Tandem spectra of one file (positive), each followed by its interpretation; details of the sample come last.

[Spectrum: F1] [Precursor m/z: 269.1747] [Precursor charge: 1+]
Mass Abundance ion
83.0491 153 C5H7O+ (loss of C10H18O3)
95.0855 206 C7H11+ (loss of C8H14O4)
111.0440 754 C6H7O2+ (loss of C9H18O2)
121.1011 165
163.1481 202 C12H19+ (loss of C3H6O4)
181.1587 999 C12H21O+ (loss of C3H4O3)
202.0777 200
209.1536 370 C13H21O2+ (loss of C2H4O2)
237.1485 567 C14H21O3+ (loss of CH4O)
255.1591 757 C14H23O4+ (loss of CH2)
//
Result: The ion is C15H25O4+. (p = 1.00). RT = 568 s

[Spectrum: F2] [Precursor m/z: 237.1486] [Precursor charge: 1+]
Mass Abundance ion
81.0699 286 C6H9+ (loss of C8H12O3)
83.0491 438 C5H7O+ (loss of C9H14O2)
93.0699 250 C7H9+ (loss of C7H12O3)
95.0855 361 C7H11+ (loss of C7H10O3)
107.0855 253 C8H11+ (loss of C6H10O3)
111.0440 999 C6H7O2+ (loss of C8H14O)
121.1012 273
163.1482 242 C12H19+ (loss of C2H2O3)
181.1587 656 C12H21O+ (loss of C2O2)
237.1485 195 precursor
//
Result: The ion is C14H21O3+. (p = 1.00). RT = 569 s

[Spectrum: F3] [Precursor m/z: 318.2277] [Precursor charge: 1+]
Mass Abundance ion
111.0441 117 C6H7O2+
163.1482 45 C12H19+ (loss of C4H13NO5)
173.1325 31
181.1588 250 C12H21O+ (loss of C4H11NO4)
202.0777 67
209.1537 115 C13H21O2+ (loss of C3H11NO3)
219.1380 32
237.1486 416 C14H21O3+ (loss of C2H11NO2)
255.1592 999 C14H23O4+ (loss of C2H9NO)
269.1748 169 C15H25O4+ (loss of CH7NO)
//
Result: C16H32NO5+; most likely C16H28O5 as [M+NH4]+. No structure assigned. (p = 0.98). RT = 569 s

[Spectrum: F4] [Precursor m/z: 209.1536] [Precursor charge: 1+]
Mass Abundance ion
93.0699 295 C7H9+ (loss of C6H12O2)
95.0855 337 C7H11+ (loss of C6H10O2)
107.0855 441 C8H11+ (loss of C5H10O2)
121.1011 404
135.1168 460 C10H15+ (loss of C3H6O2)
149.0961 384 C10H13O+ (loss of C3H8O)
149.1324 296 C11H17+ (loss of C2H4O2)
163.1117 293 C11H15O+ (loss of C2H6O)
202.0777 307
209.1535 999 precursor
//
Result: The ion is C13H21O2+. (p = 1.00). RT = 570 s

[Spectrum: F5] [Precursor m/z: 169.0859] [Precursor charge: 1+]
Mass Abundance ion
43.0179 126 C2H3O+ (loss of C7H10O2)
81.0699 346 C6H9+ (loss of C3H4O3)
95.0855 88 C7H11+ (loss of C2H2O3)
109.0648 999 C7H9O+ (loss of C2H4O2)
109.1011 76
111.0440 170 C6H7O2+ (loss of C3H6O)
123.0804 427
123.1168 71
127.0753 111 C7H11O2+ (loss of C2H2O)
169.0860 260 precursor
//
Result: The ion is C9H13O3+. (p = 1.00). RT = 570 s

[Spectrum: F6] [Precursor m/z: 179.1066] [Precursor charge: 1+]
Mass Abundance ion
81.0699 204 C6H9+ (loss of C5H6O2)
95.0855 492 C7H11+ (loss of C4H4O2)
109.1011 210 C8H13+ (loss of C3H2O2)
119.0855 190 C9H11+ (loss of C2H4O2)
121.1011 282
133.1012 195 C10H13+ (loss of CH2O2)
137.0961 764 C9H13O+ (loss of C2H2O)
161.0961 205 C11H13O+ (loss of H2O)
161.1325 206
179.1067 999 precursor
//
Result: The ion is C11H15O2+. Likely class: Organooxygen compounds. (p = 1.00). RT = 571 s

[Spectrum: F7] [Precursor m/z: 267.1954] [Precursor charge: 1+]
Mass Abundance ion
81.0699 295 C6H9+ (loss of C10H18O3)
85.0648 207 C5H9O+ (loss of C11H18O2)
95.0855 424 C7H11+ (loss of C9H16O3)
107.0855 191 C8H11+ (loss of C8H16O3)
109.1011 311 C8H13+ (loss of C8H14O3)
121.1011 264
123.0804 300
235.1692 405 C15H23O2+ (loss of CH4O)
239.2005 407 C15H27O2+ (loss of CO)
267.1954 999 precursor
//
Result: The ion is C16H27O3+. (p = 1.00). RT = 571 s

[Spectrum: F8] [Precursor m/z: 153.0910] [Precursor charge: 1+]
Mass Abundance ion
43.0178 232 C2H3O+ (loss of C7H10O)
93.0699 473 C7H9+ (loss of C2H4O2)
95.0491 155 C6H7O+ (loss of C3H6O)
95.0855 96 C7H11+ (loss of C2H2O2)
107.0855 220 C8H11+ (loss of CH2O2)
111.0804 999 C7H11O+ (loss of C2H2O)
125.0961 118 C8H13O+ (loss of CO)
135.0804 105 C9H11O+ (loss of H2O)
135.1168 113
153.0910 625 precursor
//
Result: The ion is C9H13O2+. (p = 0.99). RT = 571 s

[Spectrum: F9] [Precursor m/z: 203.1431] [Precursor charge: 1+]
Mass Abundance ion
83.0491 62 C5H7O+ (loss of C9H12)
119.0855 50 C9H11+ (loss of C5H8O)
133.1011 62 C10H13+ (loss of C4H6O)
157.1011 77 C12H13+ (loss of C2H6O)
159.1168 52 C12H15+ (loss of C2H4O)
161.0961 53 C11H13O+ (loss of C3H6)
161.1325 76 C12H17+ (loss of C2H2O)
170.1090 296 C13H14+•
185.1324 747 C14H17+ (loss of H2O)
203.1430 999 precursor
//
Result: The ion is C14H19O+. (p = 1.00). RT = 572 s

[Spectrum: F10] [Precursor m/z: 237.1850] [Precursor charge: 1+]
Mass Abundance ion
67.0542 747 C5H7+ (loss of C10H18O2)
81.0699 745 C6H9+ (loss of C9H16O2)
95.0855 999 C7H11+ (loss of C8H14O2)
109.1011 716 C8H13+ (loss of C7H12O2)
121.1011 717
137.0961 524 C9H13O+ (loss of C6H12O)
179.1066 690 C11H15O2+ (loss of C4H10)
187.1481 514 C14H19+ (loss of CH6O2)
202.0777 519
237.1849 612 precursor
//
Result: The ion is C15H25O2+. (p = 1.00). RT = 572 s

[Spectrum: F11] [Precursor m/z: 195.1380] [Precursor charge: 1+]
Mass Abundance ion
93.0699 300 C7H9+ (loss of C5H10O2)
107.0855 457 C8H11+ (loss of C4H8O2)
111.0804 301 C7H11O+ (loss of C5H8O)
121.1011 822
135.0804 573 C9H11O+ (loss of C3H8O)
135.1168 490 C10H15+ (loss of C2H4O2)
137.0961 999 C9H13O+ (loss of C3H6O)
149.1325 303 C11H17+ (loss of CH2O2)
177.1274 345 C12H17O+ (loss of H2O)
195.1379 843 precursor
//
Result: The ion is C12H19O2+. (p = 1.00). RT = 572 s

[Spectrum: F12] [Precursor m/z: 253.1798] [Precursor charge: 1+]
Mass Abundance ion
109.1011 155 C8H13+ (loss of C7H12O3)
123.0804 185
133.1012 172 C10H13+ (loss of C5H12O3)
179.1430 706 C12H19O+ (loss of C3H6O2)
189.1638 184 C14H21+ (loss of CH2O2 + H2O)
193.1587 252 C13H21O+ (loss of C2H4O2)
202.0777 210
221.1536 236 C14H21O2+ (loss of CH4O)
235.1692 999 C15H23O2+ (loss of H2O)
253.1798 190 precursor
//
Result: The ion is C15H25O3+. (p = 1.00). RT = 573 s

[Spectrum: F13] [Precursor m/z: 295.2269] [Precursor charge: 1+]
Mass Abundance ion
69.0699 177 C5H9+
83.0855 173 C6H11+
95.0855 230 C7H11+
107.0855 167 C8H11+ (loss of C10H20O3)
109.1011 687 C8H13+ (loss of C10H18O3)
121.1012 194
137.0961 219 C9H13O+ (loss of C9H18O2)
149.1325 999 C11H17+ (loss of C7H14O3)
277.2163 311 C18H29O2+ (loss of H2O)
295.2268 420 precursor
//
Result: The ion is C18H31O3+. (p = 0.99). RT = 574 s

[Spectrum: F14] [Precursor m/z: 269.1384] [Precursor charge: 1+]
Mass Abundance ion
57.0699 303 C4H9+
109.1011 116 C8H13+ (loss of C6H8O5)
125.0233 233 C6H5O3+ (loss of C8H16O2)
153.0910 153 C9H13O2+ (loss of C5H8O3)
157.0495 204 C7H9O4+ (loss of C7H12O)
181.0859 652 C10H13O3+ (loss of C4H8O2)
209.1172 549 C12H17O3+ (loss of C2H4O2)
213.1121 999 C11H17O4+ (loss of C3H4O)
237.1120 212 C13H17O4+ (loss of CH4O)
251.2005 110
//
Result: C14H21O5+; most likely C14H20O5 as [M+H]+. No structure assigned. (p = 0.92). RT = 575 s

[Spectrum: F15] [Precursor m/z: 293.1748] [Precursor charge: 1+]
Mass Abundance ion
95.0855 659 C7H11+ (loss of C10H14O4)
107.0855 500 C8H11+ (loss of C9H14O4)
109.1011 600 C8H13+ (loss of C9H12O4)
121.1011 544
123.0804 999
202.0777 447
209.1172 592 C12H17O3+ (loss of C5H8O)
237.1121 805 C13H17O4+ (loss of C4H8)
275.2005 524
293.1735 795 precursor
//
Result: The ion is C17H25O4+. (p = 0.99). RT = 575 s

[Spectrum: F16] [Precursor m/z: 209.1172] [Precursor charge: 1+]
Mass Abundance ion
95.0855 295 C7H11+ (loss of C5H6O3)
107.0855 433 C8H11+ (loss of C4H6O3)
121.1011 379
135.1168 460 C10H15+ (loss of C2H2O3)
149.0961 369 C10H13O+ (loss of C2H4O2)
149.1325 265
163.1117 267 C11H15O+ (loss of CH2O2)
191.1067 281 C12H15O2+ (loss of H2O)
202.0777 282
209.1172 999 precursor
//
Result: The ion is C12H17O3+. (p = 1.00). RT = 575 s

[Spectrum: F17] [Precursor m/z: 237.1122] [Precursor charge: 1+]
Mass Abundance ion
81.0699 420 C6H9+ (loss of C7H8O4)
95.0855 558 C7H11+ (loss of C6H6O4)
107.0855 559 C8H11+ (loss of C5H6O4)
109.1011 700 C8H13+ (loss of C5H4O4)
121.1011 703
123.0804 489
137.0961 732 C9H13O+ (loss of C4H4O3)
163.1482 493
179.1067 999 C11H15O2+ (loss of C2H2O2)
202.0777 583
//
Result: The ion is C13H17O4+. (p = 0.99) May be an in-source fragment of F14. RT = 575 s

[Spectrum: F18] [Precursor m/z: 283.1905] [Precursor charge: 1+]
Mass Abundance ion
71.0855 797 C5H11+
95.0855 737 C7H11+ (loss of C9H16O4)
109.1011 999 C8H13+ (loss of C8H14O4)
123.1168 638 C9H15+ (loss of C7H12O4)
163.1481 704 C12H19+ (loss of C4H8O4)
165.1638 806 C12H21+ (loss of C4H6O4)
181.0860 550 C10H13O3+ (loss of C6H14O)
202.0777 739
209.1536 620 C13H21O2+ (loss of C3H6O2)
283.1904 806 precursor
//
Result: The ion is C16H27O4+. (p = 0.99). RT = 576 s

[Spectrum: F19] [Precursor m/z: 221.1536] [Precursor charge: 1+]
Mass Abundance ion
95.0855 501 C7H11+ (loss of C7H10O2)
119.0855 329 C9H11+ (loss of C5H10O2)
121.1011 329
123.0804 497
133.1011 448 C10H13+ (loss of C4H8O2)
147.1168 389 C11H15+ (loss of C3H6O2)
161.1324 331 C12H17+ (loss of C2H4O2)
163.1117 428 C11H15O+ (loss of C3H6O)
175.1481 439 C13H19+ (loss of CH2O2)
221.1535 999 precursor
//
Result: The ion is C14H21O2+. (p = 1.00). RT = 576 s

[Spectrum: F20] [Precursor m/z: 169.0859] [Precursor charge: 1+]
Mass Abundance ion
43.0178 135 C2H3O+ (loss of C7H10O2)
81.0699 349 C6H9+ (loss of C3H4O3)
95.0855 79 C7H11+ (loss of C2H2O3)
109.0647 999 C7H9O+ (loss of C2H4O2)
109.1011 71
111.0440 192 C6H7O2+ (loss of C3H6O)
123.0804 446
123.1167 76
127.0753 106 C7H11O2+ (loss of C2H2O)
169.0859 272 precursor
//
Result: The ion is C9H13O3+. (p = 1.00). RT = 577 s

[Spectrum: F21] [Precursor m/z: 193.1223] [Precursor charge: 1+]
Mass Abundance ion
107.0855 262 C8H11+ (loss of C4H6O2)
109.1011 292 C8H13+ (loss of C4H4O2)
119.0855 282 C9H11+ (loss of C3H6O2)
133.1012 393 C10H13+ (loss of C2H4O2)
135.0804 311 C9H11O+ (loss of C3H6O)
147.1168 406 C11H15+ (loss of CH2O2)
151.1117 567 C10H15O+ (loss of C2H2O)
175.1118 388 C12H15O+ (loss of H2O)
175.1481 251
193.1223 999 precursor
//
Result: The ion is C12H17O2+. (p = 1.00). RT = 577 s

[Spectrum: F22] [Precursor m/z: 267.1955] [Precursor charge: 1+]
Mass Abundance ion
81.0699 172 C6H9+ (loss of C10H18O3)
133.1012 166 C10H13+ (loss of C6H14O3)
189.1638 226 C14H21+ (loss of C2H6O3)
199.1481 169 C15H19+ (loss of CH8O3)
202.0777 221
207.1744 365 C14H23O+ (loss of C2H4O2)
217.1587 190 C15H21O+ (loss of CH6O2)
235.1693 999 C15H23O2+ (loss of CH4O)
249.1849 290 C16H25O2+ (loss of H2O)
267.1955 491 precursor
//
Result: The ion is C16H27O3+. (p = 1.00). RT = 577 s

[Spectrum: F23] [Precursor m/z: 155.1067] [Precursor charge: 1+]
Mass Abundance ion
43.0178 332 C2H3O+ (loss of C7H12O)
67.0542 228 C5H7+ (loss of C4H8O2)
81.0699 228 C6H9+ (loss of C3H6O2)
95.0855 999 C7H11+ (loss of C2H4O2)
97.0648 432 C6H9O+ (loss of C3H6O)
109.0647 323 C7H9O+ (loss of C2H6O)
109.1011 916 C8H13+ (loss of CH2O2)
113.9636 398
137.0961 505 C9H13O+ (loss of H2O)
155.1066 471 precursor
//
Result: The ion is C9H15O2+. (p = 1.00). RT = 578 s

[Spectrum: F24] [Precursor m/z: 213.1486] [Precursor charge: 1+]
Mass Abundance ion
69.0699 857 C5H9+ (loss of C7H12O3)
79.0542 199 C6H7+ (loss of C6H14O3)
81.0699 197 C6H9+ (loss of C6H12O3)
83.0855 218 C6H11+ (loss of C6H10O3)
93.0698 325 C7H9+ (loss of C5H12O3)
95.0855 207 C7H11+ (loss of C5H10O3)
97.0647 358 C6H9O+ (loss of C6H12O2)
107.0855 335 C8H11+ (loss of C4H10O3)
135.1168 999 C10H15+ (loss of C2H6O3)
153.1274 357 C10H17O+ (loss of C2H4O2)
//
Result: The ion is C12H21O3+. (p = 1.00). RT = 580 s

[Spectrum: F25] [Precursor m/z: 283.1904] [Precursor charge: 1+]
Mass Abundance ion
71.0855 593 C5H11+
83.0855 427 C6H11+
95.0855 705 C7H11+ (loss of C9H16O4)
109.1011 999 C8H13+ (loss of C8H14O4)
123.1168 543 C9H15+ (loss of C7H12O4)
163.1481 494 C12H19+ (loss of C4H8O4)
165.1638 527 C12H21+ (loss of C4H6O4)
202.0777 460
209.1536 938 C13H21O2+ (loss of C3H6O2)
283.1905 720 precursor
//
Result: The ion is C16H27O4+. (p = 1.00). RT = 581 s

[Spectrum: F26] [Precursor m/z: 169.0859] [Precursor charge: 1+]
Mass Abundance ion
43.0178 111 C2H3O+ (loss of C7H10O2)
81.0699 359 C6H9+ (loss of C3H4O3)
95.0855 82 C7H11+ (loss of C2H2O3)
109.0647 999 C7H9O+ (loss of C2H4O2)
111.0440 201 C6H7O2+ (loss of C3H6O)
123.0804 435
123.1168 76
127.0753 117 C7H11O2+ (loss of C2H2O)
141.0910 57 C8H13O2+ (loss of CO)
169.0859 278 precursor
//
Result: The ion is C9H13O3+. (p = 1.00). RT = 582 s

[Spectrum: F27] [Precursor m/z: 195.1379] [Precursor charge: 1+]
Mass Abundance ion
95.0855 291 C7H11+ (loss of C5H8O2)
107.0855 389 C8H11+ (loss of C4H8O2)
111.0804 333 C7H11O+ (loss of C5H8O)
121.1011 759
135.0804 328 C9H11O+ (loss of C3H8O)
135.1168 440 C10H15+ (loss of C2H4O2)
137.0961 999 C9H13O+ (loss of C3H6O)
149.1324 275 C11H17+ (loss of CH2O2)
177.1274 397 C12H17O+ (loss of H2O)
195.1379 836 precursor
//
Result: The ion is C12H19O2+. (p = 1.00). RT = 582 s

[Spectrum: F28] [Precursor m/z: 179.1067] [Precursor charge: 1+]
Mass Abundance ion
43.0178 180 C2H3O+ (loss of C9H12O)
95.0855 212 C7H11+ (loss of C4H4O2)
109.1011 132 C8H13+ (loss of C3H2O2)
119.0855 154 C9H11+ (loss of C2H4O2)
121.1011 199
133.1012 192 C10H13+ (loss of CH2O2)
137.0961 765 C9H13O+ (loss of C2H2O)
161.0961 186 C11H13O+ (loss of H2O)
161.1325 92
179.1067 999 precursor
//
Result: The ion is C11H15O2+. (p = 1.00). RT = 583 s

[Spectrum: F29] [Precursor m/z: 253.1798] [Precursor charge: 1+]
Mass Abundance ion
69.0699 602 C5H9+ (loss of C10H16O3)
81.0699 666 C6H9+ (loss of C9H16O3)
83.0855 587 C6H11+ (loss of C9H14O3)
93.0699 692 C7H9+ (loss of C8H16O3)
95.0855 757 C7H11+ (loss of C8H14O3)
109.1011 647 C8H13+ (loss of C7H12O3)
119.0855 592 C9H11+ (loss of C6H14O3)
121.1011 559
133.1012 999 C10H13+ (loss of C5H12O3)
189.1638 715 C14H21+ (loss of CH2O2 + H2O)
//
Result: The ion is C15H25O3+. (p = 1.00). RT = 586 s

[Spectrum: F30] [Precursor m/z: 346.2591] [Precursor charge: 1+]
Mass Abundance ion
81.0699 233 C6H9+
95.0855 244 C7H11+
109.1011 231 C8H13+
135.1168 215 C10H15+
139.0753 272 C8H11O2+
201.1638 589 C15H21+ (loss of C3H15NO5)
219.1743 636 C15H23O+ (loss of C3H13NO4)
251.2005 999 C16H27O2+ (loss of C2H9NO3)
265.1798 332 C16H25O3+ (loss of C2H11NO2)
297.2061 187 C17H29O4+ (loss of CH7NO)
//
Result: The ion is C18H36NO5+. (p = 1.00). RT = 587 s

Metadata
Source given for the study: environmental samples
Method: laboratory 19
Extract: PPL solid-phase extraction
Material: algae extract 5% in marine DOM
Study: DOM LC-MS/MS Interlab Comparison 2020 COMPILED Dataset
